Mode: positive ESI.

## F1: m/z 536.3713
**Large** 104.1068 [C5H14NO+],184.0732 [C5H15NO4P+],536.3700 [precursor]
**Medium** 86.0963 [C5H12N+],518.3601 [C27H53NO6P+ (H2O lost)]
**Small** 124.9996,258.1100,299.0615,353.3048
What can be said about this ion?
Level 3: LPC 19:1 | C27H54NO7P | [M+H]+. Retention time: 629 s.

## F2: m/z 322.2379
**Large** 71.0853 [C5H11+],99.0802 [C6H11O+],125.0959 [C8H13O+ (C11H19NO2 lost)],164.1068 [C10H14NO+ (C9H18O2 lost)],192.1380 [C12H18NO+ (C7H14O2 lost)],290.2109 [C18H28NO2+ (CH4O lost)],322.2371 [precursor]
**Medium** 97.1009 [C7H13+],107.0853 [C8H11+],203.1273
Identity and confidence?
Ion C19H32NO3+, likely [M+H]+ of C19H31NO3; structure open. Class: Organooxygen compounds. Confidence 0.98. Retention time: 633 s.

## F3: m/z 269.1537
**Large** 69.0696 [C5H9+],81.0695 [C6H9+ (C12H12O2 lost)],83.0852 [C6H11+ (C12H10O2 lost)],93.0696 [C7H9+ (C11H12O2 lost)],95.0852 [C7H11+ (C11H10O2 lost)],107.0851 [C8H11+ (C10H10O2 lost)],109.1008 [C8H13+ (C10H8O2 lost)],121.1009 [C9H13+ (C9H8O2 lost)],133.1009 [C10H13+ (C8H8O2 lost)],269.1529 [precursor]
What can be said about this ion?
Composition C18H21O2+; not identified further. Confidence 0.99. Retention time: 629 s.

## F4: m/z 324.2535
**Large** 138.1273 [C9H16N+ (C10H18O3 lost)],324.2529 [precursor]
**Medium** 121.1007 [C9H13+],154.1223 [C9H16NO+ (C10H18O2 lost)],186.1484 [C10H20NO2+ (C9H14O lost)]
**Small** 93.0696 [C7H9+],95.0851 [C7H11+],109.1008 [C8H13+],173.1168 [C9H17O3+ (C10H17N lost)],278.2473 [C18H32NO+ (CH2O2 lost)]
Best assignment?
Composition C19H34NO3+; not identified further. Confidence 0.99. Retention time: 627 s.

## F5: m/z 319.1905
**Large** 71.0853 [C5H11+],107.0853 [C8H11+],135.0802 [C9H11O+ (C10H16O3 lost)],161.0595 [C10H9O2+ (C9H18O2 lost)],161.0959 [C11H13O+ (C8H14O3 lost)],163.0751 [C10H11O2+ (C9H16O2 lost)],231.1377 [C15H19O2+ (C4H8O2 lost)],287.1640 [C18H23O3+ (CH4O lost)],319.1897 [precursor]
**Medium** 189.0907 [C12H13O2+ (C7H14O2 lost)]
What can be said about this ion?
Composition C19H27O4+; not identified further. Confidence 1.00. Retention time: 620 s.

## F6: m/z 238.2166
**Large** 100.1118 [C6H14N+ (C9H14O lost)],121.1009 [C9H13+ (C6H15NO lost)],138.1276 [C9H16N+ (C6H12O lost)],238.2164 [precursor]
**Medium** 82.0648 [C5H8N+ (C10H20O lost)],93.0696 [C7H9+ (C8H19NO lost)],95.0852 [C7H11+ (C8H17NO lost)]
**Small** 69.0696 [C5H9+ (C10H19NO lost)],110.0962,111.1166
Annotation?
Ion C15H28NO+, likely [M+H]+ of C15H27NO; structure open. Confidence 0.89. Retention time: 638 s.

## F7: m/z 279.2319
**Large** 67.0540 [C5H7+],69.0696 [C5H9+],81.0695 [C6H9+ (C12H22O2 lost)],95.0852 [C7H11+ (C11H20O2 lost)],107.0853 [C8H11+ (C10H20O2 lost)],109.1009 [C8H13+ (C10H18O2 lost)],121.1008 [C9H13+ (C9H18O2 lost)],135.1166 [C10H15+ (C8H16O2 lost)],149.0231,279.2316 [precursor]
Best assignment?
Composition C18H31O2+; not identified further. Class: Fatty Acyls. Confidence 1.00. Retention time: 632 s.

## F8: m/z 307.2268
**Large** 67.0540 [C5H7+],69.0696 [C5H9+],81.0696 [C6H9+],93.0696 [C7H9+],95.0852 [C7H11+],107.0853 [C8H11+],109.1010 [C8H13+ (C11H18O3 lost)],151.1116 [C10H15O+ (C9H16O2 lost)],165.1272 [C11H17O+ (C8H14O2 lost)],277.2160 [C18H29O2+ (CH2O lost)]
What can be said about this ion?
Composition C19H31O3+; not identified further. Confidence 1.00. Retention time: 629 s.

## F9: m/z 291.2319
**Large** 79.0539 [C6H7+],81.0695 [C6H9+],93.0696 [C7H9+ (C12H22O2 lost)],95.0852 [C7H11+ (C12H20O2 lost)],107.0852 [C8H11+ (C11H20O2 lost)],119.0852 [C9H11+ (C10H20O2 lost)],121.1008 [C9H13+ (C10H18O2 lost)],135.1165 [C10H15+ (C9H16O2 lost)],149.1322 [C11H17+ (C8H14O2 lost)],291.2316 [precursor]
Which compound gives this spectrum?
Composition C19H31O2+; not identified further. Class: Fatty Acyls. Confidence 1.00. Retention time: 622 s.

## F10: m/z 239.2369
**Large** 55.0541 [C4H7+ (C12H24O lost)],57.0697 [C4H9+ (C12H22O lost)],67.0540 [C5H7+ (C11H24O lost)],69.0696 [C5H9+ (C11H22O lost)],71.0852 [C5H11+ (C11H20O lost)],81.0695 [C6H9+ (C10H22O lost)],83.0852 [C6H11+ (C10H20O lost)],85.1008 [C6H13+ (C10H18O lost)],95.0852 [C7H11+ (C9H20O lost)],109.1009 [C8H13+ (C8H18O lost)]
What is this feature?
Composition C16H31O+; not identified further. Class: Fatty Acyls. Confidence 1.00. Retention time: 624 s.

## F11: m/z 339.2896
**Large** 69.0696 [C5H9+],81.0695 [C6H9+],83.0851 [C6H11+],95.0852 [C7H11+],97.1008 [C7H13+],109.1009 [C8H13+],339.2889 [precursor]
**Medium** 67.0539 [C5H7+],121.1009 [C9H13+],135.1166 [C10H15+]
Best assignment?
Composition C21H39O3+; not identified further. Class: Glycerolipids. Confidence 1.00. Retention time: 634 s.

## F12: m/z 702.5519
**Large** 284.2948 [C18H38NO+],474.3423 [C25H48NO7+],512.5034 [C32H66NO3+ (C7H10O6 lost)],702.5507 [precursor]
**Medium** 113.0232 [C5H5O3+],155.0338 [C7H7O4+],173.0444 [C7H9O5+],266.2841 [C18H36N+],326.3053 [C20H40NO2+],456.3318 [C25H46NO6+]
Which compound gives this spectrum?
Best ion formula, uncertain: C39H76NO9+. Confidence 0.59. Retention time: 625 s.

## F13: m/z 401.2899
**Large** 71.0852 [C5H11+],81.0696 [C6H9+],83.0852 [C6H11+],85.0281 [C4H5O2+],85.1009 [C6H13+],95.0853 [C7H11+],109.1009 [C8H13+],127.0387 [C6H7O3+],239.2367 [C16H31O+ (C6H10O5 lost)],383.2799
Which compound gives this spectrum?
Composition C22H41O6+; not identified further. Confidence 1.00. Retention time: 625 s.

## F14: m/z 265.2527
**Large** 55.0541 [C4H7+],67.0540 [C5H7+ (C13H26O lost)],69.0696 [C5H9+ (C13H24O lost)],81.0696 [C6H9+ (C12H24O lost)],83.0852 [C6H11+ (C12H22O lost)],95.0852 [C7H11+ (C11H22O lost)],97.1009 [C7H13+ (C11H20O lost)],121.1009 [C9H13+ (C9H20O lost)],135.1166 [C10H15+ (C8H18O lost)],265.2524 [precursor]
What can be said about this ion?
Composition C18H33O+; not identified further. Class: Fatty Acyls. Confidence 1.00. Retention time: 634 s.

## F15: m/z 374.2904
**Large** 279.2315 [C18H31O2+ (C2H9NO3 lost)]
**Medium** 81.0695 [C6H9+],95.0852 [C7H11+],137.1321 [C10H17+],139.0751 [C8H11O2+],181.1219 [C11H17O2+ (C9H23NO3 lost)],229.1949 [C17H25+ (C3H15NO5 lost)],247.2053 [C17H27O+ (C3H13NO4 lost)],293.2107 [C18H29O3+ (C2H11NO2 lost)],325.2371 [C19H33O4+ (CH7NO lost)]
Which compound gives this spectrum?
Ion C20H40NO5+, likely [M+NH4]+ of C20H36O5; structure open. Confidence 0.95. Retention time: 632 s.

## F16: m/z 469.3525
**Large** 83.0853 [C6H11+],111.0802 [C7H11O+],175.0963 [C8H15O4+],469.3516 [precursor]
**Medium** 69.0697 [C5H9+],71.0853 [C5H11+],85.1009 [C6H13+],95.0853 [C7H11+],157.0857 [C8H13O3+],213.1119 [C11H17O4+]
Best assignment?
Best ion formula, uncertain: C27H49O6+. Confidence 0.88. Retention time: 641 s.

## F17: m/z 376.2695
**Large** 97.1009 [C7H13+],125.0959 [C8H13O+],203.1275 [C10H19O4+ (C9H19NO2 lost)]
**Medium** 83.0853 [C6H11+],107.0853 [C8H11+],135.0802 [C9H11O+],153.0908 [C9H13O2+],157.1221 [C9H17O2+],345.2266 [C18H33O6+ (CH5N lost)]
**Small** 189.1119 [C9H17O4+ (C10H21NO2 lost)]
Which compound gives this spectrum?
Composition C19H38NO6+; not identified further. Confidence 1.00. Retention time: 621 s.

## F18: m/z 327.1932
**Large** 69.0696 [C5H9+],81.0696 [C6H9+],83.0852 [C6H11+],95.0853 [C7H11+],97.1009 [C7H13+],109.1010 [C8H13+],327.1931 [precursor]
**Medium** 67.0540 [C5H7+],107.0853 [C8H11+],125.0958 [C8H13O+]
Annotation?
Composition C19H28NaO3+; not identified further. Another ion of the same compound would help confirm this. Confidence 0.97. Retention time: 620 s.

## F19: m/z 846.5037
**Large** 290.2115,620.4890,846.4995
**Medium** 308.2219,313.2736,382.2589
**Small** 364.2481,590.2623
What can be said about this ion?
Unassigned. Retention time: 628 s.

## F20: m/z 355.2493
**Large** 95.0852 [C7H11+],113.0958 [C7H13O+],181.1221 [C11H17O2+ (C9H18O3 lost)],263.2006 [C17H27O2+ (C3H8O3 lost)],291.1954 [C18H27O3+ (C2H8O2 lost)],323.2218 [C19H31O4+ (CH4O lost)]
**Medium** 81.0697 [C6H9+],85.1009 [C6H13+],109.1010 [C8H13+],133.1011 [C10H13+]
Which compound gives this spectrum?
Ion C20H35O5+, likely [M+H]+ of C20H34O5; structure open. Confidence 0.90. Retention time: 642 s.

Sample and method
MS platform: Orbitrap Fusion Lumos
Material: algal extract
Method: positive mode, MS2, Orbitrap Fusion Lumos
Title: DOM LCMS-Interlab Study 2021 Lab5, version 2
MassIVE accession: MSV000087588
